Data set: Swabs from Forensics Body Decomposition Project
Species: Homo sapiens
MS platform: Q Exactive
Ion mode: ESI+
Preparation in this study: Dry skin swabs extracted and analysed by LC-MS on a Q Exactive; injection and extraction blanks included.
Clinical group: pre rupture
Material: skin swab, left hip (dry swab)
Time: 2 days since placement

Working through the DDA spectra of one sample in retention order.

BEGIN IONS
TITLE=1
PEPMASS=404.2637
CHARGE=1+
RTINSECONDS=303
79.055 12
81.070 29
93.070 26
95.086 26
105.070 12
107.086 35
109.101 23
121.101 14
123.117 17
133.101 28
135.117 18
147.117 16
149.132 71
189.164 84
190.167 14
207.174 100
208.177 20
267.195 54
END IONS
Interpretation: C20H38NO7+; most likely C20H34O7 as [M+NH4]+. No structure assigned. Estimated probability 0.98.
Fragment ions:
267.195 C16H27O3+ (loss of C4H11NO4)
207.174 C14H23O+ (loss of C6H15NO6)
189.164 C14H21+
149.132 C11H17+
147.117 C11H15+
135.117 C10H15+
123.117 C9H15+
121.101 C9H13+
109.101 C8H13+
107.086 C8H11+
105.070 C8H9+
95.086 C7H11+
93.070 C7H9+
81.070 C6H9+
79.055 C6H7+

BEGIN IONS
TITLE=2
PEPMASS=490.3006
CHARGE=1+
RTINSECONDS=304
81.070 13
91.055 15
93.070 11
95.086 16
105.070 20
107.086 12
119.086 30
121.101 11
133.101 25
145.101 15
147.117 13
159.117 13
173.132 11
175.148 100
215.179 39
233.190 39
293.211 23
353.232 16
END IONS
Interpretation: C24H44NO9+; most likely C24H40O9 as [M+NH4]+. No structure assigned. Estimated probability 0.96.
Fragment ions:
353.232 C20H33O5+ (loss of C4H11NO4)
293.211 C18H29O3+ (loss of C6H15NO6)
233.190 C16H25O+
215.179 C16H23+
175.148 C13H19+
173.132 C13H17+
159.117 C12H15+
147.117 C11H15+
145.101 C11H13+
121.101 C9H13+
119.086 C9H11+
107.086 C8H11+
105.070 C8H9+
95.086 C7H11+
93.070 C7H9+
91.055 C7H7+
81.070 C6H9+

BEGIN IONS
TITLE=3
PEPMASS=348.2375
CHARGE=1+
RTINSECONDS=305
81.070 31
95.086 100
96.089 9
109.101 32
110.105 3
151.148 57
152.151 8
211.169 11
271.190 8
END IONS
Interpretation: C17H34NO6+; most likely C17H30O6 as [M+NH4]+. No structure assigned. Estimated probability 0.99.
Chance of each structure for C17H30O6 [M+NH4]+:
(3,7-diacetyloxy-2,8-dimethylnonan-5-yl) acetate, CC(=O)OC(CC(OC(C)=O)C(C)C)CC(OC(C)=O)C(C)C, p=11%
2,2-bis(acetyloxymethyl)nonyl acetate, CCCCCCCC(COC(C)=O)(COC(C)=O)COC(C)=O, p=4%
something else, p=85%
Fragment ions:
271.190 C15H27O4+ (loss of C2H7NO2)
211.169 C13H23O2+ (loss of C4H11NO4)
151.148 C11H19+ (loss of C6H15NO6)
109.101 C8H13+
95.086 C7H11+
81.070 C6H9+

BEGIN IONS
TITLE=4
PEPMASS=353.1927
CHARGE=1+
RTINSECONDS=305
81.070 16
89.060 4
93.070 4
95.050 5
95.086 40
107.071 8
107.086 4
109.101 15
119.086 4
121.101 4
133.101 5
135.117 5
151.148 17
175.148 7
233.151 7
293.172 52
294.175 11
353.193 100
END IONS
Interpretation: C17H30NaO6+; most likely C17H30O6 as [M+Na]+. No structure assigned. Estimated probability 0.95.
Fragment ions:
353.193 C17H30NaO6+ (precursor)
293.172 C15H26NaO4+ (loss of C2H4O2)
233.151 C13H22NaO2+ (loss of C4H8O4)
175.148 C13H19+ (loss of C4H11NaO6)
151.148 C11H19+
135.117 C10H15+
121.101 C9H13+
119.086 C9H11+
109.101 C8H13+
107.086 C8H11+
107.071 C4H11O3+
95.086 C7H11+
95.050 C6H7O+
93.070 C7H9+
89.060 C4H9O2+
81.070 C6H9+

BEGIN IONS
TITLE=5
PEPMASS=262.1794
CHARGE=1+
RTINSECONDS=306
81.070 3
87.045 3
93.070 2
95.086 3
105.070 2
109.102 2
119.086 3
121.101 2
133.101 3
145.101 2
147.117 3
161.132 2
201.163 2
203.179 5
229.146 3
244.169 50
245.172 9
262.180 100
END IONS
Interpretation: Ion formula C16H24NO2+; adduct and structure open. Estimated probability 0.96.
Fragment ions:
262.180 C16H24NO2+ (precursor)
244.169 C16H22NO+ (loss of H2O)
203.179 C15H23+ (loss of CHNO2)
201.163 C15H21+ (loss of CH3NO2)
161.132 C12H17+ (loss of C4H7NO2)
147.117 C11H15+ (loss of C5H9NO2)
145.101 C11H13+ (loss of C5H11NO2)
121.101 C9H13+ (loss of C7H11NO2)
119.086 C9H11+ (loss of C7H13NO2)
105.070 C8H9+ (loss of C8H15NO2)
95.086 C7H11+ (loss of C9H13NO2)
87.045 C4H7O2+ (loss of C12H17N)
81.070 C6H9+ (loss of C10H15NO2)

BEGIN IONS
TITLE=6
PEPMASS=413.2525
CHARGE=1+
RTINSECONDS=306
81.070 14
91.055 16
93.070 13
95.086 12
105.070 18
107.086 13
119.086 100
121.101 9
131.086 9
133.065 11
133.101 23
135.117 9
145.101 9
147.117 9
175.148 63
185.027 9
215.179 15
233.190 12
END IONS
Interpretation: C22H37O7+; most likely C22H36O7 as [M+H]+. No structure assigned. Estimated probability 0.81.
Fragment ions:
233.190 C16H25O+ (loss of C6H12O6)
215.179 C16H23+ (loss of C6H14O7)
175.148 C13H19+
147.117 C11H15+
145.101 C11H13+
135.117 C10H15+
133.065 C9H9O+
131.086 C10H11+
121.101 C9H13+
119.086 C9H11+
107.086 C8H11+
105.070 C8H9+
95.086 C7H11+
93.070 C7H9+
91.055 C7H7+
81.070 C6H9+

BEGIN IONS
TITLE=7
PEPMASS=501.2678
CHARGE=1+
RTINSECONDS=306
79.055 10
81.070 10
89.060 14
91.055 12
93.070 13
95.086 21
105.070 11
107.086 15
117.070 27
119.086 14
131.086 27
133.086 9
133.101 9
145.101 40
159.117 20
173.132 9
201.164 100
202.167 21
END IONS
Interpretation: Ion formula probably C25H41O10+. Estimated probability 0.88.
Fragment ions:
201.164 C15H21+
173.132 C13H17+
159.117 C12H15+
145.101 C11H13+
131.086 C10H11+
119.086 C9H11+
117.070 C9H9+
107.086 C8H11+
105.070 C8H9+
95.086 C7H11+
93.070 C7H9+
91.055 C7H7+
89.060 C4H9O2+
81.070 C6H9+
79.055 C6H7+

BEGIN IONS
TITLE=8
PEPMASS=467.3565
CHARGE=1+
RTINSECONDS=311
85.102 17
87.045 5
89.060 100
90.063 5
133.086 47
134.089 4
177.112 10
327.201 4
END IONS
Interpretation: C24H51O8+; most likely C24H50O8 as [M+H]+. No structure assigned. Likely class: Organooxygen compounds. Estimated probability 0.99.
Chance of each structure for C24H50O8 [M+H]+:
CCCCCCCCCCOCCOCCOCCOCCOCCOCCOCCO, p=47%
something else, p=53%
Fragment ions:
89.060 C4H9O2+
87.045 C4H7O2+
85.102 C6H13+

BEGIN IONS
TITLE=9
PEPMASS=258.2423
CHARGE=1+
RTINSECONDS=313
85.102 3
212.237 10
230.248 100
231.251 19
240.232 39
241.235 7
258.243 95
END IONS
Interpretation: C15H32NO2+; most likely C15H31NO2 as [M+H]+. No structure assigned. Estimated probability 0.95.
Fragment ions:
258.243 C15H32NO2+ (precursor)
240.232 C15H30NO+ (loss of H2O)
230.248 C14H32NO+ (loss of CO)
212.237 C14H30N+ (loss of CH2O2)

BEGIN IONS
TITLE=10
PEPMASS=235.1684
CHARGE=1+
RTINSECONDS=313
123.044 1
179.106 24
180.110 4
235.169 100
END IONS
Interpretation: Best structure, with high confidence: 3,5-Ditert-butyl-4-hydroxybenzaldehyde, CC(C)(C)c1cc(C=O)cc(C(C)(C)C)c1O (C15H22O2, [M+H]+). Estimated probability 0.91.
Chance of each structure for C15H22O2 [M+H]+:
3,5-Ditert-butyl-4-hydroxybenzaldehyde, CC(C)(C)c1cc(C=O)cc(C(C)(C)C)c1O, p=91%
3,5-Di-tert-butylsalicylaldehyde, CC(C)(C)c1cc(C=O)c(O)c(C(C)(C)C)c1, p=5%
something else, p=4%
Fragment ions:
235.169 C15H23O2+ (precursor)
179.106 C11H15O2+ (*c1cc(C=O)cc(C(C)(C)C)c1O)
123.044 C7H7O2+ (loss of C8H16)

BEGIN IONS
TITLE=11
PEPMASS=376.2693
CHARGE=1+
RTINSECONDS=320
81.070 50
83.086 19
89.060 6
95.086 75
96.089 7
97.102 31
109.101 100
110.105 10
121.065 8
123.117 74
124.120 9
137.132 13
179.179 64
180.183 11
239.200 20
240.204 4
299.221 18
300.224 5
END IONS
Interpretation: C19H38NO6+; most likely C19H34O6 as [M+NH4]+. No structure assigned. Estimated probability 0.98.
Chance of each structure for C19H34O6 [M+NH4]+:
(8,10-diacetyloxy-5,7,9-trimethyldecyl) acetate, CC(=O)OCCCCC(C)CC(C)C(OC(C)=O)C(C)COC(C)=O, p=8%
2,2-bis(acetyloxymethyl)undecyl acetate, CCCCCCCCCC(COC(C)=O)(COC(C)=O)COC(C)=O, p=6%
CCCCCCCCCCC(OC(C)=O)C(COC(C)=O)OC(C)=O (in silico), p=3%
something else, p=83%
Fragment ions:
299.221 C17H31O4+ (loss of C2H7NO2)
239.200 C15H27O2+ (loss of C4H11NO4)
179.179 C13H23+ (loss of C6H15NO6)
137.132 C10H17+
123.117 C9H15+
121.065 C8H9O+
109.101 C8H13+
97.102 C7H13+
95.086 C7H11+
89.060 C4H9O2+
83.086 C6H11+
81.070 C6H9+

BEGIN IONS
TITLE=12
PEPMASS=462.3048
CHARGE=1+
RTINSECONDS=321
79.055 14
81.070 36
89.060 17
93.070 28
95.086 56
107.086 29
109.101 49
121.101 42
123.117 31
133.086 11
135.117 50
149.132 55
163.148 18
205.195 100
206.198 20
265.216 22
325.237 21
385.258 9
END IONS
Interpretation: C23H44NO8+; most likely C23H40O8 as [M+NH4]+. No structure assigned. Likely class: Carboxylic acids and derivatives. Estimated probability 0.95.
Fragment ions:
385.258 C21H37O6+ (loss of C2H7NO2)
325.237 C19H33O4+ (loss of C4H11NO4)
265.216 C17H29O2+ (loss of C6H15NO6)
205.195 C15H25+
163.148 C12H19+
149.132 C11H17+
135.117 C10H15+
123.117 C9H15+
121.101 C9H13+
109.101 C8H13+
107.086 C8H11+
95.086 C7H11+
93.070 C7H9+
89.060 C4H9O2+
81.070 C6H9+
79.055 C6H7+

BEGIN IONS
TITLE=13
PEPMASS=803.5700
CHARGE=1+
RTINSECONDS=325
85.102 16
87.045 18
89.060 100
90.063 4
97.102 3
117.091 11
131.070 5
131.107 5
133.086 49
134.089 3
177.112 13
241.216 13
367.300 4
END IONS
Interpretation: Ion formula C40H83O15+; adduct and structure open. Likely class: Organooxygen compounds. Estimated probability 0.92.
Fragment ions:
241.216 C15H29O2+
131.107 C7H15O2+
131.070 C6H11O3+
117.091 C6H13O2+
89.060 C4H9O2+
87.045 C4H7O2+
85.102 C6H13+

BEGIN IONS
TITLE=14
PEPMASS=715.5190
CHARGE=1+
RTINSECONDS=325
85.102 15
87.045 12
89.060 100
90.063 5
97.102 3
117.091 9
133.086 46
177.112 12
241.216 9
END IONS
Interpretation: Ion formula C36H75O13+; adduct and structure open. Likely class: Organooxygen compounds. Estimated probability 0.98.
Fragment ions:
241.216 C15H29O2+
117.091 C6H13O2+
89.060 C4H9O2+
87.045 C4H7O2+
85.102 C6H13+

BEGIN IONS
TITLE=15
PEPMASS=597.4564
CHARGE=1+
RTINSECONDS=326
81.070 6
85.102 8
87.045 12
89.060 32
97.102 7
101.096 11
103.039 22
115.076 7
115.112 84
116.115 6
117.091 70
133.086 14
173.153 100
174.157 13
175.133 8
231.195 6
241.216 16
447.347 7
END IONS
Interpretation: C31H65O10+; most likely C31H64O10 as [M+H]+. No structure assigned. Likely class: Organooxygen compounds. Estimated probability 0.91.
Chance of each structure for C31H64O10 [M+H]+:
CCCCOCC(C)OCC(C)OCC(C)OCC(C)OCC(C)OCC(C)OCC(C)OCC(C)OCC(C)O, p=18%
CCCCOC(C)COC(C)COC(C)COC(C)COC(C)COC(C)COC(C)COC(C)COC(C)CO, p=11%
something else, p=71%
Fragment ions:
241.216 C15H29O2+
231.195 C13H27O3+
175.133 C9H19O3+
173.153 C10H21O2+
117.091 C6H13O2+
115.112 C7H15O+
115.076 C6H11O2+
103.039 C4H7O3+
101.096 C6H13O+
97.102 C7H13+
89.060 C4H9O2+
87.045 C4H7O2+
85.102 C6H13+
81.070 C6H9+

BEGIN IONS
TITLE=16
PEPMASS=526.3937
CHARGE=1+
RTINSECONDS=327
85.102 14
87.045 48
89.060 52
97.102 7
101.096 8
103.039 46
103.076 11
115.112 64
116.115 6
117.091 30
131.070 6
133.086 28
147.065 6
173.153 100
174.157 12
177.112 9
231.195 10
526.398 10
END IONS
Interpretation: C26H56NO9+; most likely C26H52O9 as [M+NH4]+. No structure assigned. Estimated probability 0.95.
Fragment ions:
526.398 C26H56NO9+ (precursor)
231.195 C13H27O3+
173.153 C10H21O2+
147.065 C6H11O4+
131.070 C6H11O3+
117.091 C6H13O2+
115.112 C7H15O+
103.076 C5H11O2+
103.039 C4H7O3+
101.096 C6H13O+
97.102 C7H13+
89.060 C4H9O2+
87.045 C4H7O2+
85.102 C6H13+

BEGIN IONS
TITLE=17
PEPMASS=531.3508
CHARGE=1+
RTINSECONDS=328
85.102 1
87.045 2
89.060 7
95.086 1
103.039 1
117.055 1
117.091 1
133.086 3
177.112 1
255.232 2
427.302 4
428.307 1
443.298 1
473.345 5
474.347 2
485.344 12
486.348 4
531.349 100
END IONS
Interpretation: C26H52NaO9+; most likely C26H52O9 as [M+Na]+. No structure assigned. Another ion of the same compound would help confirm this. Estimated probability 0.92.
Fragment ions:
531.349 C26H52NaO9+ (precursor)
485.344 C25H50NaO7+ (loss of CH2O2)
473.345 C24H50NaO7+ (loss of C2H2O2)
443.298 C22H44NaO7+ (loss of C4H8O2)
427.302 C22H44NaO6+ (loss of C4H8O3)
255.232 C16H31O2+
117.091 C6H13O2+
117.055 C5H9O3+
103.039 C4H7O3+
95.086 C7H11+
89.060 C4H9O2+
87.045 C4H7O2+
85.102 C6H13+

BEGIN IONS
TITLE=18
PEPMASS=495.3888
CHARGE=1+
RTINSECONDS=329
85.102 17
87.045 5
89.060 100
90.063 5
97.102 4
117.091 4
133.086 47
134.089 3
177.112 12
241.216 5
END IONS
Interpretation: Ion formula C26H55O8+; adduct and structure open. Likely class: Organooxygen compounds. Estimated probability 1.00.
Fragment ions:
241.216 C15H29O2+
89.060 C4H9O2+
87.045 C4H7O2+
85.102 C6H13+

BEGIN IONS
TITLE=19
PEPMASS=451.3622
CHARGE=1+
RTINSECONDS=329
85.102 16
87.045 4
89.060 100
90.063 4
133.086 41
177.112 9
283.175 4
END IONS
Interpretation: Ion formula C24H51O7+; adduct and structure open. Likely class: Organooxygen compounds. Estimated probability 1.00.
Fragment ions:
283.175 C12H27O7+ (loss of C12H24)
85.102 C6H13+

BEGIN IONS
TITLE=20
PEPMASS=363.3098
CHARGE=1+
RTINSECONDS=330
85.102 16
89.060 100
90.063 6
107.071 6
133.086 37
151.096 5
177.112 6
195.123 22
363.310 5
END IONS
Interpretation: Ion formula C20H43O5+; adduct and structure open. Likely class: Organooxygen compounds. Estimated probability 1.00.
Fragment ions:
363.310 C20H43O5+ (precursor)
195.123 C8H19O5+ (loss of C12H24)
151.096 C6H15O4+
107.071 C4H11O3+
85.102 C6H13+

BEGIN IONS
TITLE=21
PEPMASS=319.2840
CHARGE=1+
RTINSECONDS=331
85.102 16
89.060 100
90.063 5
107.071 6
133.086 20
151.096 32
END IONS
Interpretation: Level 3: C18H38O4 | [M+H]+ | Triethylene Glycol Monododecyl Ether or isomer | CCCCCCCCCCCCOCCOCCOCCO Branching and double-bond position are not determined by this spectrum.
Fragment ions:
151.096 C6H15O4+ (loss of C12H24)
107.071 C4H11O3+
85.102 C6H13+

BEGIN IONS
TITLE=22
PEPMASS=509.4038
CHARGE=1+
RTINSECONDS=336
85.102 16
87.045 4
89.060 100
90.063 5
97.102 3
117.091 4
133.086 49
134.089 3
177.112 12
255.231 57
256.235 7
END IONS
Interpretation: Ion formula C27H57O8+; adduct and structure open. Likely class: Organooxygen compounds. Estimated probability 0.93.
Fragment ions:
255.231 C16H31O2+
85.102 C6H13+

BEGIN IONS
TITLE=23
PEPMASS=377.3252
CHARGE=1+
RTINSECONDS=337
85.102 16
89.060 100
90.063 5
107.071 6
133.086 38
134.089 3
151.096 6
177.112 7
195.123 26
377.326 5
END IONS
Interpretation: C21H45O5+; most likely C21H44O5 as [M+H]+. No structure assigned. Likely class: Organooxygen compounds. Estimated probability 1.00.
Chance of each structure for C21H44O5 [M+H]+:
2-[2-[2-(2-tridecoxyethoxy)ethoxy]ethoxy]ethanol, CCCCCCCCCCCCCOCCOCCOCCOCCO, p=43%
2-[2-[2-[2-(11-methyldodecoxy)ethoxy]ethoxy]ethoxy]ethanol, CC(C)CCCCCCCCCCOCCOCCOCCOCCO, p=5%
something else, p=52%
Fragment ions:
377.326 C21H45O5+ (precursor)
195.123 C8H19O5+ (loss of C13H26)
151.096 C6H15O4+
107.071 C4H11O3+
85.102 C6H13+

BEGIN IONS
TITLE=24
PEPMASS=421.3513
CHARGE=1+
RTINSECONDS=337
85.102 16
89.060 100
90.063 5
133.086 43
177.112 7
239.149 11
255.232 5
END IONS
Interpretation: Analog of Laureth-5 (CCCCCCCCCCCCOCCOCCOCCOCCOCCO); mass difference +14.0157, +CH2. (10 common, 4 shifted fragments) So [M+H]+ of C23H48O6. Probably one more CH2 (methylated form or homolog); the site is not known. Treat the relationship as a lead only.
Fragment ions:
239.149 C10H23O6+ (loss of C13H26)
85.102 C6H13+

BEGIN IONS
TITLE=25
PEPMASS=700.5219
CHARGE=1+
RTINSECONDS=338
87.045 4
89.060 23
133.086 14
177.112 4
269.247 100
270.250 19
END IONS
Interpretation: C35H74NO12+; most likely C35H70O12 as [M+NH4]+. No structure assigned. Likely class: Fatty Acyls. Estimated probability 0.92.
Chance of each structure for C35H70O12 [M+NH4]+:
CCCCCCCCCCCCCCC(=O)OCCOCCOCCOCCOCCOCCOCCOCCOCCOCCO (in silico), p=16%
CC(C)CCCCCCCCCCCC(=O)OCCOCCOCCOCCOCCOCCOCCOCCOCCOCCO (in silico), p=3%
something else, p=81%
Fragment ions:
269.247 C17H33O2+
89.060 C4H9O2+

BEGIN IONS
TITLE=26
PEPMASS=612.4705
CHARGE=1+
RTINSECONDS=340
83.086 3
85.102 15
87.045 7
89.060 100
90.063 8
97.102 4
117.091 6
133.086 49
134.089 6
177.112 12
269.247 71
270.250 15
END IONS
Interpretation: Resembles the [M+NH4]+ spectrum of Polidocanol (CCCCCCCCCCCCOCCOCCOCCOCCOCCOCCOCCOCCOCCO, m/z 600.4681); the precursor differs by +C. 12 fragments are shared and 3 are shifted. Likely C31H62O10, observed as [M+NH4]+. The scaffold is a hypothesis.
Fragment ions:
269.247 C17H33O2+
117.091 C6H13O2+
97.102 C7H13+
89.060 C4H9O2+
87.045 C4H7O2+
85.102 C6H13+
83.086 C6H11+

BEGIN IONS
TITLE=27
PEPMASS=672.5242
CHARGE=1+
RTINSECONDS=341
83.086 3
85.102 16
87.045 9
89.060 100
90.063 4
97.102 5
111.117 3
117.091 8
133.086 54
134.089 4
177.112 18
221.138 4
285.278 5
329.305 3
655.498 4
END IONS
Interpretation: C34H74NO11+; most likely C34H70O11 as [M+NH4]+. No structure assigned. Likely class: Organooxygen compounds. Estimated probability 0.98.
Chance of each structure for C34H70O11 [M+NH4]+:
CCCCCCCCCCCCCCOCCOCCOCCOCCOCCOCCOCCOCCOCCOCCO, p=50%
something else, p=50%
Fragment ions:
285.278 C18H37O2+
117.091 C6H13O2+
97.102 C7H13+
89.060 C4H9O2+
87.045 C4H7O2+
85.102 C6H13+

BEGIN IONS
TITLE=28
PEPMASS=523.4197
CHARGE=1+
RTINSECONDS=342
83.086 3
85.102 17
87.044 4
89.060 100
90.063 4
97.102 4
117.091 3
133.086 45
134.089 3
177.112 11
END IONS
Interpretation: Ion formula C28H59O8+; adduct and structure open. Likely class: Organooxygen compounds. Estimated probability 0.99.
Fragment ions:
85.102 C6H13+

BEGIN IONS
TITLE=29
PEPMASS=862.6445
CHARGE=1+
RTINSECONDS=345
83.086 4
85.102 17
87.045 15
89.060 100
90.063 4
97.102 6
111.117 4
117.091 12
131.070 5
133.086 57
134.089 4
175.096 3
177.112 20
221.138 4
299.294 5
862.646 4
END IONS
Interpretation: C43H92NO15+; most likely C43H88O15 as [M+NH4]+. No structure assigned. Likely class: Organooxygen compounds. Estimated probability 0.96.
Chance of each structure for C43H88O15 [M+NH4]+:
CCCCCCCCCCCCCCCOCCOCCOCCOCCOCCOCCOCCOCCOCCOCCOCCOCCOCCOCCO, p=30%
something else, p=70%
Fragment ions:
862.646 C43H92NO15+ (precursor)
299.294 C19H39O2+
131.070 C6H11O3+
117.091 C6H13O2+
97.102 C7H13+
89.060 C4H9O2+
87.045 C4H7O2+
85.102 C6H13+
